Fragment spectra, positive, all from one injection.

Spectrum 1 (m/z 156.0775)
TALL: 110.0725 [C5H8N3+ histidine immonium]	83.0623	93.0461 [C5H5N2+ (CH5NO2 lost)]
MEDIUM: 82.0547
SHORT: 81.0464	95.0615 [C5H7N2+ (CH3NO2 lost)]	111.0748	94.0491
-> histidine, C6H9N3O2, [M+H]+, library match (level 2). SMILES c1nc[nH]c1CC(N)C(=O)O. Eluted at 0.3 min.

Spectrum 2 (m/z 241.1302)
TALL: 109.0769 [C6H9N2+]	170.0934 [C7H12N3O2+ (C3H5NO lost)]	153.0663 [C7H9N2O2+ (piece *C(Cc1cncn1C)C(=O)O)]	126.1035 [C6H12N3+]	96.0692
MEDIUM: 241.1300 [C10H17N4O3+ (precursor)]	95.0616 [C5H7N2+ (piece *Cc1cncn1C)]	97.0762 [C5H9N2+ (piece *Cc1cncn1C)]
SHORT: 135.0566 [C7H7N2O+]	124.0871 [C6H10N3+]	150.1028 [C8H12N3+ (C2H5NO3 lost)]	180.1137 [C9H14N3O+ (CH3NO2 lost)]	168.1141 [C8H14N3O+ (C2H3NO2 lost)]	224.1033	197.1410 [C9H17N4O+ (CO2 lost)]	212.1034	110.0796	171.0971	125.0726	107.0609 [C6H7N2+]	111.0562 [C5H7N2O+]	132.0777
-> Anserine, C10H16N4O3, [M+H]+, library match (level 2). SMILES Cn1cncc1CC(N=C(O)CCN)C(=O)O. Eluted at 0.3 min.

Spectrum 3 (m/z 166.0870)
TALL: 120.0817 [C8H10N+ phenylalanine immonium]	103.0554 [C8H7+ (CH5NO2 lost)]
MEDIUM: 105.0459
SHORT: 121.0845	93.0710 [C7H9+ (piece *Cc1ccccc1)]	104.0585	91.0558 [C7H7+ benzyl/tropylium]	95.0506 [C6H7O+ (C3H5NO lost)]	79.0559	77.0402	119.0737	107.0498
-> Level 2: Phenylalanine | C9H11NO2 | [M+H]+ | NC(Cc1ccccc1)C(=O)O. Eluted at 0.5 min.

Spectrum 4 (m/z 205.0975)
TALL: 118.0658 [C8H8N+ (piece *c1c[nH]c2ccccc12)]	146.0603 [C9H8NO+ (C2H5NO lost)]	143.0739 [C10H9N+•]	144.0817 [C10H10N+ (CH3NO2 lost)]
MEDIUM: 142.0663 [C10H8N+ (CH5NO2 lost)]	132.0817 [C9H10N+ (piece *Cc1c[nH]c2ccccc12)]	170.0614 [C11H8NO+ (H2O + NH3 lost)]	159.0918	188.0709	130.0661 [C9H8N+ indolylmethyl (quinolinium)]	115.0543 [C9H7+ (C2H6N2O2 lost)]
SHORT: 117.0585	119.0693	147.0636	145.0834	91.0555 [C7H7+]	151.0198	155.0611	160.0763	78.9976	116.0600	133.0860
-> Neutral formula C11H12N2O2 ([M+H]+); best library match Tryptophan, SMILES NC(Cc1c[nH]c2ccccc12)C(=O)O. No standard was run, so an isomer is possible. Eluted at 0.9 min.

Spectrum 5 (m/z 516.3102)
TALL: 184.0738 [C9H12O4+•]
MEDIUM: 104.1084 [C5H14NO+]	516.3049
SHORT: 125.0012 [C2H6O4P+]	185.0763	86.0984	498.3002 [C26H45NO6P+ (H2O lost)]	258.1122	455.2210
-> Level 3: LPC 18:4 | C26H46NO7P | [M+H]+. Eluted at 6.3 min.

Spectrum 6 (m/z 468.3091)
TALL: 184.0741 [C5H15NO4P+]
MEDIUM: 104.1079 [C5H14NO+]	468.3083 [C22H47NO7P+ (precursor)]
SHORT: 185.0773	125.0006 [C2H6O4P+]	285.2430	86.0994	450.2968
-> LPC 14:0, C22H46NO7P, [M+H]+; lysophosphatidylcholine by its class-specific fragments. The spectrum gives chain length, not branching or attachment site. Eluted at 6.4 min.

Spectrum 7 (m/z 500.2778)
TALL: 359.2594
MEDIUM: 360.2650	129.0566 [C6H9O3+]	119.0865 [C9H11+]	328.2662 [C22H34NO+]	93.0710 [C7H9+]
SHORT: 117.0694	105.0718	159.1179 [C12H15+]	121.1032	145.1041	107.0872 [C8H11+]	201.1625	133.1022 [C10H13+]	131.0863 [C10H11+]	109.1021 [C8H13+]	91.0561	157.0997	147.1183 [C11H15+]	67.0578	79.0529	95.0862 [C7H11+]
-> Lipid: LPE 20:5 (C25H42NO7P, [M+H]+). Eluted at 6.4 min.

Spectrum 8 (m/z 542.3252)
TALL: 184.0743 [C5H15NO4P+]
MEDIUM: 542.3253 [C28H49NO7P+ (precursor)]	104.1083 [C5H14NO+]
SHORT: 185.0778	125.0008 [C2H6O4P+]	524.3140	86.0982	258.1109
-> Level 3: LPC 20:5 | C28H48NO7P | [M+H]+. Eluted at 6.5 min.

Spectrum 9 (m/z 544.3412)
TALL: 184.0742 [C5H15NO4P+]
MEDIUM: 503.1873	505.2338	521.1992
SHORT: 367.1971	504.1894	185.0765	385.2799	522.2001	368.1978	487.2220	544.3378 [C28H51NO7P+ (precursor)]	125.0001	104.1082
-> LPC 20:4, C28H50NO7P, [M+H]+; lysophosphatidylcholine by its class-specific fragments. Eluted at 6.8 min.

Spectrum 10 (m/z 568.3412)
TALL: 184.0744 [C5H15NO4P+]
MEDIUM: 568.3409 [C30H51NO7P+ (precursor)]	104.1083 [C5H14NO+]
SHORT: 185.0776	125.0008 [C2H6O4P+]	550.3306	86.0981	258.1112
-> Lipid: LPC 22:6 (C30H50NO7P, [M+H]+). Eluted at 6.8 min.

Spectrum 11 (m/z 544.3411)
TALL: 184.0742 [C5H15NO4P+]
MEDIUM: 544.3408 [C28H51NO7P+ (precursor)]	104.1086 [C5H14NO+]
SHORT: 185.0770	125.0008 [C2H6O4P+]	526.3315 [C28H49NO6P+ (H2O lost)]	258.1107	86.0983
-> LPC 20:4, C28H50NO7P, [M+H]+; lysophosphatidylcholine by its class-specific fragments. Eluted at 6.8 min.

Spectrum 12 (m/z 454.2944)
TALL: 313.2758 [C19H37O3+]
MEDIUM: 314.2758	282.2783
SHORT: 155.0120 [C3H8O5P+]	98.9811
-> Lipid: LPE 16:0 (C21H44NO7P, [M+H]+). The spectrum gives chain length, not branching or attachment site. Eluted at 7.0 min.

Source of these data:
Source given for the study: food metagenome
Instrument: maXis
Extract: ethanol-water (19:1)
Method: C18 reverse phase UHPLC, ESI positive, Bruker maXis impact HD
Material: Tuna_canned_water_pack
Setting: solid material, frozen
Study: GFOP - Food - Beverage - Data set 1
